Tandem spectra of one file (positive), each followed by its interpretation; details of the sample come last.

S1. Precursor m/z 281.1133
84.0440	15	C4H6NO+
107.0487	22	C7H7O+
120.0803	3
130.0494	3
134.0596	100	C8H8NO+
135.0437	10	C8H7O2+
152.0703	10	C8H10NO2+
190.0861	14	C11H12NO2+ loss of C2H5NO3
218.0815	4
264.0868	4
Annotation: C13H17N2O5+; most likely C13H16N2O5 as [M+H]+. No structure assigned. Class: Carboxylic acids and derivatives. RT 3.4 min.
Chance of each structure for C13H16N2O5 [M+H]+: 0.20 NC(CCC(=O)NCc1ccc(C(=O)O)cc1)C(=O)O; 0.13 NC(CCC(=O)NCC(=O)c1ccc(O)cc1)C(=O)O (in silico); 0.04 2-[[4-(aminomethyl)benzoyl]amino]pentanedioic acid, NCc1ccc(C(=O)NC(CCC(=O)O)C(=O)O)cc1; 0.63 not listed

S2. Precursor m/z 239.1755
81.0695	13	C6H9+
84.0808	2
95.0853	5	C7H11+
100.0392	2
123.1165	100	C9H15+
148.0756	7
166.0862	98	C9H12NO2+ loss of C4H11N
239.1759	18	C13H23N2O2+ (precursor)
Annotation: C13H23N2O2+; most likely C13H22N2O2 as [M+H]+. No structure assigned. RT 3.4 min.
Chance of each structure for C13H22N2O2 [M+H]+: 0.49 1-(2,2,6,6-tetramethylpiperidin-4-yl)pyrrolidine-2,5-dione, CC1(C)CC(N2C(=O)CCC2=O)CC(C)(C)N1; 0.12 1-(2,2,6,6-tetramethylpiperidin-4-yl)pyrrolidine-2,4-dione, CC1(C)CC(N2CC(=O)CC2=O)CC(C)(C)N1; 0.04 3-(2,2,6,6-tetramethylpiperidin-4-yl)pyrrolidine-2,5-dione, CC1(C)CC(C2CC(=O)NC2=O)CC(C)(C)N1; 0.35 not listed

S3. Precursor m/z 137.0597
81.0695	5	C6H9+ loss of C2O2
91.0538	10	C7H7+ loss of CH2O2
94.0409	17	C6H6O+•
107.0486	10	C7H7O+ loss of CH2O
109.0643	4
121.0279	100	C7H5O2+ loss of CH4
122.0358	19	C7H6O2+•
137.0592	23	C8H9O2+ (precursor)
Annotation: Ion formula C8H9O2+; adduct and structure open. RT 3.5 min.

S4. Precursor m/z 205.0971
118.0646	65	C8H8N+ loss of C3H5NO2
130.0646	5	C9H8N+ indolylmethyl (quinolinium)
132.0804	14	C9H10N+ loss of C2H3NO2
142.0644	8	C10H8N+ loss of CH5NO2
143.0724	12	C10H9N+•
144.0804	27	C10H10N+ loss of CH3NO2
146.0596	100	C9H8NO+ loss of C2H5NO
159.0912	7	C10H11N2+ tryptophan immonium
170.0594	15	C11H8NO+ loss of H2O + NH3
188.0703	6	C11H10NO2+ loss of NH3
Annotation: [M+H]+ of Tryptophan (C11H12N2O2); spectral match. NC(Cc1c[nH]c2ccccc12)C(=O)O. Class: Indoles and derivatives. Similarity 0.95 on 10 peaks. RT 3.5 min.

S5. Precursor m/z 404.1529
224.0886	2	C9H15NNaO4+
242.0993	17	C9H17NNaO5+
271.2805	1
287.1095	25	C11H20NaO7+
312.3560	1
333.1148	8	C12H22NaO9+ loss of C3H5NO
358.9605	1
370.6588	1
373.8195	1
404.1523	100	C15H27NNaO10+ (precursor)
Annotation: C15H27NNaO10+; most likely C15H27NO10 as [M+Na]+. No structure assigned. RT 3.6 min.
Chance of each structure for C15H27NO10 [M+Na]+: 0.19 CC(C)(COC1OC(CO)C(O)C(O)C1O)C(O)C(=O)NCCC(=O)O; 0.81 not listed

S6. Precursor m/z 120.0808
91.0538	15	C7H7+ loss of CH3N
93.0695	6	C7H9+ loss of HCN
95.0487	31
102.0460	2
103.0538	100	C8H7+ loss of NH3
105.0444	7
118.0648	2
120.0804	26	C8H10N+ (precursor)
Annotation: Ion formula C8H10N+; adduct and structure open. RT 3.6 min.

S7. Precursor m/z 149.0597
91.0538	16	C7H7+ loss of C2H2O2
93.0694	21	C7H9+ loss of C2O2
95.0487	29	C6H7O+ loss of C3H2O
103.0537	100	C8H7+ loss of CH2O2
105.0442	9
107.0486	6	C7H7O+ loss of C2H2O
107.9500	4
121.0640	4
125.9609	3
Annotation: Ion formula C9H9O2+; adduct and structure open. RT 3.6 min.

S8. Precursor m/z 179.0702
81.8787	6
86.9270	5
91.0537	18	C7H7+ loss of C3H4O3
119.0486	17	C8H7O+ loss of C2H4O2
137.0592	100	C8H9O2+ loss of C2H2O
147.0434	9	C9H7O2+ loss of CH4O
151.1238	6
Annotation: Ion formula C10H11O3+; adduct and structure open. May be an in-source fragment. RT 3.6 min.

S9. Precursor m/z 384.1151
136.0611	7	C5H6N5+ protonated adenine
162.0770	12	C7H8N5+
188.0566	5	C8H6N5O+
192.0511	7	C7H6N5O2+
206.0671	8	C8H8N5O2+
222.1209	2
234.0618	16	C9H8N5O3+
252.0726	100	C9H10N5O4+
Annotation: [M+H]+ of S-N6-succinyladenosine (C14H17N5O8); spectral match. C(C(=O)O)C(Nc1ncnc2c1ncn2C1OC(CO)C(O)C1O)C(=O)O. Belongs to Nucleosides, nucleotides, and analogues > Purine nucleosides. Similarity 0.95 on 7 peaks. RT 3.6 min.

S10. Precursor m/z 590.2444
120.0805	99	C8H10N+
131.0488	4
131.0701	12	C6H11O3+
145.0494	2
149.0596	5	C9H9O2+
166.0862	100	C9H12NO2+
Annotation: Ion formula C26H40NO14+; adduct and structure open. Class: Carboxylic acids and derivatives. RT 3.7 min.

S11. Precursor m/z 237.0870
94.0646	20	C6H8N+
99.0073	8	C4H3O3+
104.0490	9	C7H6N+
118.0647	46	C8H8N+
120.0439	15	C7H6NO+
132.0439	14	C8H6NO+
136.0753	45	C8H10NO+
146.0596	100	C9H8NO+ loss of C2H5NO3
150.0546	11	C8H8NO2+ loss of C3H5NO2
174.0546	45	C10H8NO2+ loss of CH5NO2
Annotation: Level 2: Formylkynurenine | C11H12N2O4 | [M+H]+ | C(=O)(O)C(N)CC(=O)c1ccccc1NC=O. Compound class: Organic oxygen compounds > Organooxygen compounds. RT 3.7 min.

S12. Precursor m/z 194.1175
82.9327	6
107.0487	21	C7H7O+ loss of C4H9NO
135.0436	100	C8H7O2+ loss of C3H9N
142.9787	6
Annotation: Ion formula C11H16NO2+; adduct and structure open. RT 3.7 min.

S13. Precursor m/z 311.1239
84.0440	30	C4H6NO+
119.0489	20	C8H7O+
123.0435	35	C7H7O2+
130.0495	8	C5H8NO3+
136.0753	100	C8H10NO+ tyrosine immonium
147.0437	25	C9H7O2+
165.0543	73	C9H9O3+
182.0794	7
202.0861	23	C12H12NO2+
248.0916	10	C13H14NO4+ loss of CH5NO2
Annotation: C14H18N2O6, seen as [M+H]+. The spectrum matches Glutamyltyrosine, NC(CCC(=O)NC(Cc1ccc(O)cc1)C(=O)O)C(=O)O (MSI level 2). (Organic acids and derivatives / Carboxylic acids and derivatives). RT 3.7 min.

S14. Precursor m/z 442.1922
85.0280	14	C4H5O2+
95.0487	4
97.0279	5	C5H5O2+
113.0592	15	C6H9O2+
127.0385	9	C6H7O3+
131.0699	100	C6H11O3+
145.0491	13	C6H9O4+
Annotation: C17H32NO12+; most likely C17H28O12 as [M+NH4]+. No structure assigned. RT 3.7 min.

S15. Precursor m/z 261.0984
135.8910	2
160.0867	100	C9H10N3+
198.0670	5
216.0768	55	C11H10N3O2+ loss of CH3NO
Annotation: C12H13N4O3+; most likely C12H12N4O3 as [M+H]+. No structure assigned. RT 3.8 min.

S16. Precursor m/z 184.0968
95.0486	22	C6H7O+ loss of C3H7NO2
96.0804	21	C6H10N+ loss of C3H4O3
124.0752	100	C7H10NO+ loss of C2H4O2
126.9407	5
184.0974	5	C9H14NO3+ (precursor)
Annotation: Ion formula C9H14NO3+; adduct and structure open. May be an in-source fragment. RT 3.9 min.

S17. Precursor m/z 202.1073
85.0643	13	C5H9O+
95.0488	28	C6H7O+
96.0804	17	C6H10N+
98.0232	64	C4H4NO2+
113.0592	28	C6H9O2+ loss of C3H7NO2
116.0345	23	C4H6NO3+ loss of C5H10O
124.0753	98	C7H10NO+ loss of C2H6O3
142.0859	100	C7H12NO2+ loss of C2H4O2
145.9891	14
190.0490	15
Annotation: Ion formula C9H16NO4+; adduct and structure open. RT 3.9 min.
Chance of each structure for C9H17NO5 [M+H-H2O]+: 0.30 pantothenic acid, CC(C)(CO)C(O)C(=O)NCCC(=O)O; 0.70 not listed

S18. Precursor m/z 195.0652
91.0537	64	C7H7+
119.0486	66	C8H7O+ loss of C2H4O3
119.0738	5
136.0753	92
137.0592	100	C8H9O2+ loss of C2H2O2
179.9551	6
Annotation: Ion formula C10H11O4+; adduct and structure open. RT 4.1 min.

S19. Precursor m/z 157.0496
83.0487	100	C5H7O+ loss of C2H2O3
93.0330	27	C6H5O+ loss of CH2O2 + H2O
97.0279	18	C5H5O2+ loss of C2H4O2
111.0435	30	C6H7O2+ loss of CH2O2
121.0278	10	C7H5O2+ loss of 2 H2O
139.0381	5	C7H7O3+ loss of H2O
149.8167	4
151.1148	4
Annotation: Ion formula C7H9O4+; adduct and structure open. RT 4.1 min.

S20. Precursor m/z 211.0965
91.0538	12	C7H7+
93.0694	9	C7H9+
95.0487	8	C6H7O+
103.0538	13	C8H7+
121.0644	21	C8H9O+ loss of C3H6O3
123.0436	13	C7H7O2+ loss of C4H8O2
124.0515	6
149.0596	11	C9H9O2+ loss of C2H6O2
166.0623	10
167.0702	100	C9H11O3+ loss of C2H4O
Annotation: C11H15O4+; most likely C11H14O4 as [M+H]+. No structure assigned. RT 4.1 min.
Chance of each structure for C11H14O4 [M+H]+: 0.16 3-(4-hydroxy-3,5-dimethoxyphenyl)propanal, COc1cc(CCC=O)cc(OC)c1O; 0.84 not listed

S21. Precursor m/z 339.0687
159.0049	42	C7H4NaO3+
185.0419	11	C6H10NaO5+
279.0287	3
321.0577	100	C13H14NaO8+ loss of H2O
321.0900	2
Annotation: C13H16NaO9+; most likely C13H16O9 as [M+Na]+. No structure assigned. RT 4.2 min.

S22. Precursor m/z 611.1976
121.0279	100	C7H5O2+
287.0890	6
336.1389	5
379.8262	5
425.7382	5
Annotation: Ion formula C28H35O15+; adduct and structure open. RT 4.2 min.

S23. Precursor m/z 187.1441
82.0648	7	C5H8N+
83.0487	6	C5H7O+
96.0803	21	C6H10N+ loss of C3H9NO2
97.0756	81	C5H9N2+ loss of C4H10O2
97.0882	60
111.0913	15	C6H11N2+ loss of C3H8O2
112.0990	100
114.0909	44	C6H12NO+ loss of C3H7NO
122.0961	8	C8H12N+ loss of CH7NO2
154.1223	10
Annotation: C9H19N2O2+; most likely C9H18N2O2 as [M+H]+. No structure assigned. RT 4.4 min.

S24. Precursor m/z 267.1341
84.0440	16	C4H6NO+
93.0694	2
121.0644	100	C8H9O+
130.0494	16	C5H8NO3+
138.0910	3
Annotation: C13H19N2O4+; most likely C13H18N2O4 as [M+H]+. No structure assigned. Class: Carboxylic acids and derivatives. RT 4.5 min.
Chance of each structure for C13H18N2O4 [M+H]+: 0.56 gamma-glutamyltyramine, NC(CCC(=O)NCCc1ccc(O)cc1)C(=O)O; 0.44 not listed

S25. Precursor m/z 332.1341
85.0280	100	C4H5O2+
97.0279	39	C5H5O2+
107.0487	53	C7H7O+
127.0385	36	C6H7O3+
145.0491	21	C6H9O4+
165.0780	44	C9H11NO2+•
205.0315	17
222.0582	18
226.0284	16
286.0749	21
Annotation: Ion formula C14H22NO8+; adduct and structure open. Class: Organooxygen compounds. RT 4.6 min.

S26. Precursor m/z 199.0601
95.0487	30	C6H7O+
97.0279	3	C5H5O2+
105.0443	5
110.0358	3
111.0436	3	C6H7O2+ loss of C3H4O3
121.0280	3	C7H5O2+ loss of C2H6O3
123.0436	3	C7H7O2+ loss of C2H4O3
125.0229	33	C6H5O3+ loss of C3H6O2
140.0464	100	C7H8O3+•
181.0493	4	C9H9O4+ loss of H2O
Annotation: Putatively Syringic acid (C9H10O5, [M+H]+): COc1cc(C(=O)O)cc(OC)c1O. Belongs to Benzenoids > Benzene and substituted derivatives. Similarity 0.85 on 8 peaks. RT 4.6 min.

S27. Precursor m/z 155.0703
90.9474	10
95.0486	55	C6H7O+ loss of C2H4O2
97.0279	26	C5H5O2+ loss of C3H6O
105.0442	7
110.0359	6
125.0229	100	C6H5O3+ loss of C2H6
138.0182	46
140.0464	51	C7H8O3+•
Annotation: C8H11O3+; most likely C8H10O3 as [M+H]+. No structure assigned. Class: Phenols. RT 4.6 min.
Chance of each structure for C8H10O3 [M+H]+: 0.25 Syringol, COc1cccc(OC)c1O; 0.13 2,5-Dimethoxyphenol, COc1ccc(OC)c(O)c1; 0.06 2,4-dimethoxycyclohexa-2,4-dien-1-one, COC1=CCC(=O)C(OC)=C1; 0.06 3,4-dimethoxycyclohexa-2,5-dien-1-one, COC1=CC(=O)C=CC1OC; 0.50 not listed

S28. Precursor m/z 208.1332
93.0695	2
103.0538	100	C8H7+
105.0696	3
107.0487	65	C7H7O+
121.0644	2
131.0487	62	C9H7O+ loss of C3H11NO
149.0594	7	C9H9O2+ loss of C3H9N
208.1329	16	C12H18NO2+ (precursor)
Annotation: Ion formula C12H18NO2+; adduct and structure open. RT 4.7 min.

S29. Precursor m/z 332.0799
162.0372	29	C9H8NS+
164.0164	23	C8H6NOS+
165.0784	100	C9H11NO2+•
205.0320	30	C11H9O2S+
209.0267	35	C10H9O3S+
222.0585	46	C11H12NO2S+
226.0296	27	C10H10O4S+•
251.0377	23
269.0481	29
286.0750	40
Annotation: C13H18NO7S+; most likely C13H17NO7S as [M+H]+. No structure assigned. Class: Carboxylic acids and derivatives. RT 4.7 min.
Chance of each structure for C13H17NO7S [M+H]+: 0.12 COc1cc(CC(N)C(=O)O)cc(SCC(O)C(=O)O)c1O (in silico); 0.06 COc1c(O)cc(CC(N)C(=O)O)cc1SCC(O)C(=O)O (in silico); 0.82 not listed

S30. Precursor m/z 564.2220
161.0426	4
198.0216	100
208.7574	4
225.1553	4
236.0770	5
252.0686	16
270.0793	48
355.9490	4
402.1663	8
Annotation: Not annotated. RT 4.7 min.

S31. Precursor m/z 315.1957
155.0852	19	C12H11+
171.1165	15	C13H15+
209.1322	21	C16H17+
211.1480	45	C16H19+
213.1638	17	C16H21+
223.1481	22	C17H19+ loss of C3H8O3
241.1950	37	C18H25+ loss of C2H2O3
251.1794	100	C19H23+ loss of CH2O2 + H2O
269.1901	86	C19H25O+ loss of CH2O2
297.1848	17	C20H25O2+ loss of H2O
Annotation: Ion formula C20H27O3+; adduct and structure open. Class: Prenol lipids. RT 4.8 min.

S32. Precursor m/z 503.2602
87.0548	5	C3H7N2O+
225.1734	5
260.1659	6
278.1748	6	C16H24NO3+
288.1601	5
295.2016	5	C16H27N2O3+
305.1851	5	C17H25N2O3+
306.1695	16	C17H24NO4+
323.1963	67	C17H27N2O4+
341.2069	100	C17H29N2O5+
Annotation: C23H39N2O10+; most likely C23H38N2O10 as [M+H]+. No structure assigned. RT 5.0 min.

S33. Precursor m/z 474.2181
85.0644	10	C5H9O+
97.0280	8	C5H5O2+
103.0750	54	C5H11O2+
113.0594	5	C6H9O2+
115.0386	10	C5H7O3+
117.0906	12	C6H13O2+
127.0751	29	C7H11O2+
131.0700	40	C6H11O3+
145.0858	36	C7H13O3+
163.0964	100	C7H15O4+
Annotation: C18H36NO13+; most likely C18H32O13 as [M+NH4]+. No structure assigned. RT 5.1 min.

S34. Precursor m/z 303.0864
177.0542	77	C10H9O3+
197.0596	19	C13H9O2+
213.0546	26	C13H9O3+ loss of C3H6O3
225.0542	22	C14H9O3+ loss of C2H6O3
231.0650	28	C13H11O4+ loss of C3H4O2
239.0698	27	C15H11O3+ loss of CH2O2 + H2O
249.0754	100	C13H13O5+ loss of C3H2O
253.0493	38	C15H9O4+ loss of CH6O2
257.0811	29
275.0545	69	C14H11O6+ loss of C2H4
Annotation: C16H15O6+; most likely C16H14O6 as [M+H]+. No structure assigned. RT 5.3 min.

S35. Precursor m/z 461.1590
122.0265	34	C3H8NO2S+
130.0498	18	C5H8NO3+
149.0595	30	C9H9O2+
167.0699	96	C9H11O3+
181.0856	100	C10H13O3+
188.0373	10	C7H10NO3S+
211.0963	80	C11H15O4+
234.0432	14	C8H12NO5S+
251.0695	34
461.1616	12	C19H29N2O9S+ (precursor)
Annotation: C19H29N2O9S+; most likely C19H28N2O9S as [M+H]+. No structure assigned. Class: Carboxylic acids and derivatives. RT 5.4 min.
Chance of each structure for C19H28N2O9S [M+H]+: 0.16 COc1cc(C(CCO)SCC(NC(=O)CCC(N)C(=O)O)C(=O)O)cc(OC)c1O (in silico); 0.84 not listed

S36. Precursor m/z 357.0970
162.0669	11	C10H10O2+•
177.0547	5	C10H9O3+
240.0773	7
251.0701	6	C16H11O3+
268.0727	9
281.0796	14	C17H13O4+ loss of C2H4O3
283.0964	35	C17H15O4+ loss of C2H2O3
296.0694	7
311.0912	100	C18H15O5+ loss of CH2O2
311.1323	6
Annotation: Ion formula C19H17O7+; adduct and structure open. RT 5.5 min.

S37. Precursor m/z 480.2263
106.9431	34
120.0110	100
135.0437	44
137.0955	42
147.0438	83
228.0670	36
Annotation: Unassigned. RT 5.5 min.

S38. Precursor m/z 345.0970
137.0585	8	C8H9O2+
196.0520	7
211.0748	44	C14H11O2+
228.0770	6
239.0700	18	C15H11O3+
256.0723	9
259.1189	12
284.1147	5
299.0913	100	C17H15O5+ loss of CH2O2
302.1248	15
Annotation: C18H17O7+; most likely C18H16O7 as [M+H]+. No structure assigned. Class: 2-arylbenzofuran flavonoids. RT 5.5 min.
Chance of each structure for C18H16O7 [M+H]+: 0.16 COc1cc(-c2oc3cc(OC)c(O)cc3c2CC(=O)O)ccc1O (in silico); 0.07 COc1cc(C=O)cc(-c2cc(C=CC(=O)O)cc(OC)c2O)c1O; 0.77 not listed

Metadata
Source: Sorghum bicolor
Acquired on: Orbitrap Fusion
Material: root
Strain: accession PI29
Method: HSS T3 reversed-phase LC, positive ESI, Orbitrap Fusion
Dataset: Sorghum Root Metabolomics
Keywords: Sorghum, root, plant
Accession: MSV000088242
